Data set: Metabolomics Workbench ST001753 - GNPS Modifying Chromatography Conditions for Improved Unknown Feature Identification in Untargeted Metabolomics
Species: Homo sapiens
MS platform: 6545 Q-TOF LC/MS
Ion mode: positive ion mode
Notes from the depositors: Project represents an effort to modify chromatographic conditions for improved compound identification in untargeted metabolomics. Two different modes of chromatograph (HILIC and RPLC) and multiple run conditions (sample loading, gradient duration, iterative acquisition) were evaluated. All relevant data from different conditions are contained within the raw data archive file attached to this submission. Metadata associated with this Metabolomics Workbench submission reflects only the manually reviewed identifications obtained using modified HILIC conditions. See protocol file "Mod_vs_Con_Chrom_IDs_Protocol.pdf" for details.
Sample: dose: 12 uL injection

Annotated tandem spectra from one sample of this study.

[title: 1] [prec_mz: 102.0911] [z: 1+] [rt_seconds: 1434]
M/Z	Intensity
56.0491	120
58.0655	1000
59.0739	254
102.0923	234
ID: The ion is C5H12NO+. Possibly formed in the source. Confidence 1.00.
Peaks:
56.0491 C3H6N+ loss of C2H6O
58.0655 C3H8N+ loss of C2H4O
102.0923 C5H12NO+ precursor

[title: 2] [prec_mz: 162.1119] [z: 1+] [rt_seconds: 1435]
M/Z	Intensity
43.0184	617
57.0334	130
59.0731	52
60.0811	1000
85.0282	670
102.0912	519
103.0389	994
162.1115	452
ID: The ion is C7H16NO3+. Likely class: Organonitrogen compounds. Confidence 1.00.
Peaks:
43.0184 C2H3O+ loss of C5H13NO2
57.0334 C3H5O+ loss of C4H11NO2
60.0811 C3H10N+ loss of C4H6O3
85.0282 C4H5O2+ loss of C3H11NO
102.0912 C5H12NO+ loss of C2H4O2
103.0389 C4H7O3+ loss of C3H9N
162.1115 C7H16NO3+ precursor

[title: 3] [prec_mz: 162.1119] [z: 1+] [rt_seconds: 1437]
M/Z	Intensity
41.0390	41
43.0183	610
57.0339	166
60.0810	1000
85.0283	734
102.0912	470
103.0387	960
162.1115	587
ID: The ion is C7H16NO3+. Confidence 1.00.
Peaks:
41.0390 C3H5+ loss of C4H11NO3
43.0183 C2H3O+ loss of C5H13NO2
57.0339 C3H5O+ loss of C4H11NO2
60.0810 C3H10N+ loss of C4H6O3
85.0283 C4H5O2+ loss of C3H11NO
102.0912 C5H12NO+ loss of C2H4O2
103.0387 C4H7O3+ loss of C3H9N
162.1115 C7H16NO3+ precursor

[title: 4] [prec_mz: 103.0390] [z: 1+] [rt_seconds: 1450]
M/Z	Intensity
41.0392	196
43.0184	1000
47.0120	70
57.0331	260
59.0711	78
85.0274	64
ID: The ion is C4H7O3+. Confidence 1.00.
Peaks:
41.0392 C3H5+ loss of CH2O3
43.0184 C2H3O+ loss of C2H4O2
47.0120 CH3O2+ loss of C3H4O
57.0331 C3H5O+ loss of CH2O2
85.0274 C4H5O2+ loss of H2O

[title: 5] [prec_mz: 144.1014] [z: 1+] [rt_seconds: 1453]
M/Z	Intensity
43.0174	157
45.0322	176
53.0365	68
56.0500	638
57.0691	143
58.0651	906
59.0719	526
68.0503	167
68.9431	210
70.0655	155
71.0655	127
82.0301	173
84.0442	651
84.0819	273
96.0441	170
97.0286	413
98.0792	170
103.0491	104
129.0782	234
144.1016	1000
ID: The ion is C7H14NO2+. Confidence 0.98.
Chance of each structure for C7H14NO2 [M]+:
trimethyl-(2-oxooxolan-3-yl)azanium, C[N+](C)(C)C1CCOC1=O (0.12)
2-carboxyprop-2-enyl(trimethyl)azanium, C=C(C[N+](C)(C)C)C(=O)O (0.07)
4-(trimethylammonio)but-2-enoate, C[N+](C)(C)CC=CC(=O)O (0.06)
[(E)-3-methoxy-3-oxoprop-1-enyl]-trimethylazanium, COC(=O)C=C[N+](C)(C)C (0.04)
not listed (0.71)
Peaks:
43.0174 C2H3O+ loss of C5H11NO
56.0500 C3H6N+ loss of C4H8O2
57.0691 C4H9+ loss of C3H5NO2
58.0651 C3H8N+ loss of C4H6O2
68.0503 C4H6N+ loss of C3H8O2
70.0655 C4H8N+ loss of C3H6O2
84.0442 C4H6NO+ loss of C3H8O
96.0441 C5H6NO+ loss of C2H8O
144.1016 C7H14NO2+ precursor

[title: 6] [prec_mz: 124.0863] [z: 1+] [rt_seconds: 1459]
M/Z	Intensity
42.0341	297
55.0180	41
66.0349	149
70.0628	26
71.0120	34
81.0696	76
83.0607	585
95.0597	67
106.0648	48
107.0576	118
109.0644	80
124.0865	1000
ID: The ion is C6H10N3+. Confidence 1.00.
Peaks:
42.0341 C2H4N+ loss of C4H6N2
66.0349 C4H4N+ loss of C2H6N2
83.0607 C4H7N2+ loss of C2H3N
95.0597 C5H7N2+ loss of CH3N
109.0644 C5H7N3+•
124.0865 C6H10N3+ precursor

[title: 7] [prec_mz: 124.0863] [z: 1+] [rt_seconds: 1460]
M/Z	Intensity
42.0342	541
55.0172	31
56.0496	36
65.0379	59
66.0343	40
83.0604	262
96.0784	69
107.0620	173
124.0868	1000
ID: The ion is C6H10N3+. Confidence 1.00.
Peaks:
42.0342 C2H4N+ loss of C4H6N2
56.0496 C3H6N+ loss of C3H4N2
65.0379 C5H5+ loss of CH5N3
66.0343 C4H4N+ loss of C2H6N2
83.0604 C4H7N2+ loss of C2H3N
124.0868 C6H10N3+ precursor

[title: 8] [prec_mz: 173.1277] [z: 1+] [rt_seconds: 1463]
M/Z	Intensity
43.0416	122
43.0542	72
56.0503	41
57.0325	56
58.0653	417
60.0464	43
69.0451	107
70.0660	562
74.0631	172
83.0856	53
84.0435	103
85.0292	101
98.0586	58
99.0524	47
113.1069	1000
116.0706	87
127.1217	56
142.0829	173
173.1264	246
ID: Likely formula C8H16N2O2 ([M+H]+, ion C8H17N2O2+). Confidence 0.96.
Chance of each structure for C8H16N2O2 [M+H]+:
2-(1,4-dimethylpiperazin-2-yl)acetic acid, CN1CCN(C)C(CC(=O)O)C1 (0.41)
not listed (0.59)
Peaks:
43.0542 C3H7+ loss of C5H10N2O2
56.0503 C3H6N+ loss of C5H11NO2
57.0325 C3H5O+ loss of C5H12N2O
58.0653 C3H8N+ loss of C5H9NO2
69.0451 C3H5N2+ loss of C5H12O2
70.0660 C4H8N+ loss of C4H9NO2
83.0856 C6H11+ loss of C2H6N2O2
84.0435 C4H6NO+ loss of C4H11NO
85.0292 C4H5O2+ loss of C4H12N2
113.1069 C6H13N2+ loss of C2H4O2
116.0706 C5H10NO2+ loss of C3H7N
127.1217 C7H15N2+ loss of CH2O2
173.1264 C8H17N2O2+ precursor
